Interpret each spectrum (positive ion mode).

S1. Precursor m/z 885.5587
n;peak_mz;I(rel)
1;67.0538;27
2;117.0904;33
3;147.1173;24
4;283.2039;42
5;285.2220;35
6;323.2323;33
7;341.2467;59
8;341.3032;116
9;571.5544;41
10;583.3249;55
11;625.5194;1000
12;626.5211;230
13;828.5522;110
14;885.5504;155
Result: Ion C47H82O13P+, likely [M+H]+ of C47H81O13P; structure open. Class: Glycerophospholipids. Estimated probability 0.95. Observed at 5.8 min.
Assigned peaks: m/z 341.3032 C21H41O3+ | m/z 583.3249 C27H52O11P+ | m/z 828.5522 C45H81O11P+• | m/z 885.5504 precursor

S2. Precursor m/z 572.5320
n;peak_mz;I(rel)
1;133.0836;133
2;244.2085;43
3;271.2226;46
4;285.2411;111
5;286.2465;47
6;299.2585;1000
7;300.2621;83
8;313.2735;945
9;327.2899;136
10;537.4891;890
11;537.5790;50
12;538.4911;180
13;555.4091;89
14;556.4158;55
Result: [M+NH4]+ of DG 15:0_16:0, C34H66O5 (rule-based lipid annotation). Observed at 6.8 min.
Assigned peaks: m/z 285.2411 C17H33O3+ | m/z 299.2585 C18H35O3+ | m/z 313.2735 C19H37O3+ | m/z 327.2899 C20H39O3+ | m/z 537.4891 C34H65O4+ (H2O + NH3 lost)

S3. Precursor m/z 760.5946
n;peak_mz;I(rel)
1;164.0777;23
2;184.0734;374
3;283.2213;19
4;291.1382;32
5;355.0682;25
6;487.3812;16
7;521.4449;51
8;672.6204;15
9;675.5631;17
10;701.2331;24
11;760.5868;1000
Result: PC 34:1, C42H82NO8P, [M+H]+; phosphatidylcholine by its class-specific fragments. Observed at 7.4 min.
Assigned peaks: m/z 184.0734 C5H15NO4P+ | m/z 291.1382 C20H19O2+ | m/z 760.5868 precursor

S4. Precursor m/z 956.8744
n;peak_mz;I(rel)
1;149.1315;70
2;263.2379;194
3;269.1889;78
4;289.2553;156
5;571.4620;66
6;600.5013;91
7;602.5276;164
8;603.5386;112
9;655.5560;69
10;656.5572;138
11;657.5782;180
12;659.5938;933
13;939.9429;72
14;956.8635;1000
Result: Ion C61H114NO6+, likely [M+NH4]+ of C61H110O6; structure open. Class: Glycerolipids. Estimated probability 1.00. Observed at 8.2 min.
Assigned peaks: m/z 149.1315 C11H17+ | m/z 263.2379 C18H31O+ | m/z 269.1889 C19H25O+ | m/z 600.5013 C38H66NO4+ | m/z 602.5276 C39H70O4+• | m/z 656.5572 C42H74NO4+ | m/z 657.5782 C43H77O4+ | m/z 659.5938 C43H79O4+ | m/z 956.8635 precursor

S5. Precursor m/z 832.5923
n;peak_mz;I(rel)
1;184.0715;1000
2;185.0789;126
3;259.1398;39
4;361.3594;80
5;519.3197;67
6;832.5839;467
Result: Fragments are those of a phosphatidylcholine. Mass fits PC 40:7, C48H82NO8P, as [M+H]+. Sum composition; the individual chains are not resolved. Observed at 13.6 min.

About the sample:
Acquired on: 6560 Q-TOF LC/MS
Preparation in this study: Lipid extraction of zebrafish liver; LC-MS/MS on an Agilent 6560 ion mobility Q-TOF, MS2 acquisition of pooled QC samples.
Study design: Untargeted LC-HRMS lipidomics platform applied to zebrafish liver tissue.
Run type: pooled QC
Data set: Lipidomics of zebrafish liver tissues
